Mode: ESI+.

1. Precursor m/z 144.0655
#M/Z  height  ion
81.0341  876  C5H5O+ (CH5NO2 lost)
82.0658  538  C5H8N+ (CH2O3 lost)
83.0497  629  C5H7O+ (CH3NO2 lost)
86.0606  688  C4H8NO+ (C2H2O2 lost)
98.0605  1000  C5H8NO+ (CH2O2 lost)
100.0479  532
100.0762  439  C5H10NO+ (CO2 lost)
110.0604  625
111.0444  549
128.0708  918
Annotation: The ion is C6H10NO3+. Estimated probability 0.98. Retention 4.0 min.

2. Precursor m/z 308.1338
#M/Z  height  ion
84.0450  61  C4H6NO+
96.0448  85  C5H6NO+
98.0605  64  C5H8NO+
109.0287  34
126.0551  191  C6H8NO2+
138.0550  1000  C7H8NO2+
144.0655  205  C6H10NO3+
168.0655  213  C8H10NO3+
186.0761  196  C8H12NO4+
276.1077  109  C11H18NO7+ (CH4O lost)
Annotation: C12H22NO8+; most likely C12H21NO8 as [M+H]+. No structure assigned. Class: Organooxygen compounds. Estimated probability 0.99. Retention 4.0 min.
Chance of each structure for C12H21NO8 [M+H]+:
  COC1OC(CO)C(O)C(OC(C)C(=O)O)C1NC(C)=O, p=47%
  something else, p=53%

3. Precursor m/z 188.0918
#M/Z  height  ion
71.0498  293  C4H7O+
72.0451  69  C3H6NO+
90.0555  138  C3H8NO2+ (C5H6O2 lost)
100.0761  74  C5H10NO+ (C3H4O3 lost)
124.0758  38
128.0707  1000  C6H10NO2+ (C2H4O2 lost)
142.0863  50  C7H12NO2+ (CH2O2 lost)
160.0968  52  C7H14NO3+ (CO lost)
170.0811  91  C8H12NO3+ (H2O lost)
188.0917  142  precursor
Annotation: C8H14NO4+; most likely C8H13NO4 as [M+H]+. No structure assigned. Estimated probability 0.75. Retention 4.0 min.

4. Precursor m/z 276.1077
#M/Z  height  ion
84.0450  100  C4H6NO+
96.0448  116  C5H6NO+
98.0605  73  C5H8NO+
114.0552  188  C5H8NO2+
115.0586  137
126.0551  225  C6H8NO2+
138.0549  1000  C7H8NO2+
144.0655  212  C6H10NO3+
168.0655  154  C8H10NO3+
186.0760  102  C8H12NO4+ (C3H6O3 lost)
Annotation: The ion is C11H18NO7+. Class: Organooxygen compounds. Estimated probability 1.00. Retention 4.0 min.

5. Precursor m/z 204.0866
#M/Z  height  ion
84.0450  243  C4H6NO+
86.0606  638  C4H8NO+
96.0449  158  C5H6NO+
114.0552  565  C5H8NO2+ (C3H6O3 lost)
126.0551  391  C6H8NO2+ (C2H6O3 lost)
138.0550  1000  C7H8NO2+ (CH6O3 lost)
140.0706  667  C7H10NO2+ (CH2O2 + H2O lost)
144.0655  298  C6H10NO3+ (C2H4O2 lost)
168.0655  354  C8H10NO3+ (2 H2O lost)
186.0760  244  C8H12NO4+ (H2O lost)
Annotation: The ion is C8H14NO5+. Estimated probability 1.00. Retention 4.1 min.

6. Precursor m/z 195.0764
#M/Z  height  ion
70.0658  89  C4H8N+
125.0712  1000  C6H9N2O+ (C3H2O2 lost)
136.0475  47
136.0756  24
139.0866  26
153.0658  136  C7H9N2O2+ (C2H2O lost)
167.0452  111  C7H7N2O3+ (C2H4 lost)
171.0764  32
177.1392  29
195.0763  406  precursor
Annotation: The ion is C9H11N2O3+. Estimated probability 0.98. Retention 4.1 min.
Chance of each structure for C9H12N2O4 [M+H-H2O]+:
  O=C(O)CC1NC(=O)C2CCCN2C1=O, p=27%
  something else, p=73%

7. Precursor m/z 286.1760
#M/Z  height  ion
70.0659  898  C4H8N+
72.0815  518  C4H10N+
86.0970  1000  C5H12N+
116.0709  282  C5H10NO2+
144.0655  235  C6H10NO3+
145.0696  145
175.1193  644
185.1650  218  C10H21N2O+
252.1599  318
271.1768  153
Annotation: C13H24N3O4+; most likely C13H23N3O4 as [M+H]+. No structure assigned. Estimated probability 0.94. Retention 4.2 min.

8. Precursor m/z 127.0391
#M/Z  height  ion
71.0498  84  C4H7O+ (C2O2 lost)
81.0341  211  C5H5O+ (CH2O2 lost)
81.0705  23
83.0133  19  C4H3O2+ (C2H4O lost)
83.0497  21  C5H7O+ (CO2 lost)
85.0290  20  C4H5O2+ (C2H2O lost)
97.0288  14  C5H5O2+ (CH2O lost)
99.0445  76  C5H7O2+ (CO lost)
109.0287  307  C6H5O2+ (H2O lost)
127.0391  1000  precursor
Annotation: The ion is C6H7O3+. Estimated probability 1.00. Retention 4.2 min.

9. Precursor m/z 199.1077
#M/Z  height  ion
70.0658  771  C4H8N+
72.0815  208  C4H10N+
74.0607  65  C3H8NO+
84.0449  65  C4H6NO+
86.0606  1000  C4H8NO+
86.0970  195  C5H12N+
112.0760  149  C6H10NO+ (C3H5NO2 lost)
128.0707  335  C6H10NO2+ (C3H5NO lost)
156.1019  84  C8H14NO2+ (HNCO lost)
184.0968  231
Annotation: The ion is C9H15N2O3+. Estimated probability 1.00. Retention 4.3 min.

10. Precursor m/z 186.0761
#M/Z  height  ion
84.0450  129  C4H6NO+
85.0290  243  C4H5O2+
98.0605  126  C5H8NO+ (C3H4O3 lost)
112.0760  384  C6H10NO+ (C2H2O3 lost)
114.0553  511  C5H8NO2+ (C3H4O2 lost)
126.0551  494  C6H8NO2+ (C2H4O2 lost)
138.0550  456  C7H8NO2+ (CH4O2 lost)
140.0706  1000  C7H10NO2+ (CH2O2 lost)
144.0657  244  C6H10NO3+ (C2H2O lost)
186.0762  502  precursor
Annotation: The ion is C8H12NO4+. Estimated probability 1.00. Retention 4.3 min.

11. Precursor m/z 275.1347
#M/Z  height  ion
72.0450  186  C3H6NO+
88.0398  96  C3H6NO2+
105.0662  290  C3H9N2O2+
114.0552  1000  C5H8NO2+
141.0658  151  C6H9N2O2+
142.0498  111  C6H8NO3+
162.0871  163  C5H12N3O3+
200.1028  139  C8H14N3O3+ (C2H5NO2 lost)
218.1134  158  C8H16N3O4+ (C2H3NO lost)
244.0926  111  C9H14N3O5+ (CH5N lost)
Annotation: C10H19N4O5+; most likely C10H18N4O5 as [M+H]+. No structure assigned. Estimated probability 0.99. Retention 4.4 min.

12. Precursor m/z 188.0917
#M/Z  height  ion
71.0498  295  C4H7O+
72.0451  68  C3H6NO+
90.0555  132  C3H8NO2+ (C5H6O2 lost)
100.0761  77  C5H10NO+ (C3H4O3 lost)
124.0758  40  C7H10NO+ (CH2O2 + H2O lost)
128.0707  1000  C6H10NO2+ (C2H4O2 lost)
142.0863  55  C7H12NO2+ (CH2O2 lost)
160.0968  48  C7H14NO3+ (CO lost)
170.0811  92  C8H12NO3+ (H2O lost)
188.0918  144  precursor
Annotation: C8H14NO4+; most likely C8H13NO4 as [M+H]+. No structure assigned. Estimated probability 0.75. Retention 4.4 min.

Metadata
Organism or sample type: Streptomyces clavuligerus
MS platform: Q Exactive
Genotype: nocE overexpression
Extract: methanol
Project: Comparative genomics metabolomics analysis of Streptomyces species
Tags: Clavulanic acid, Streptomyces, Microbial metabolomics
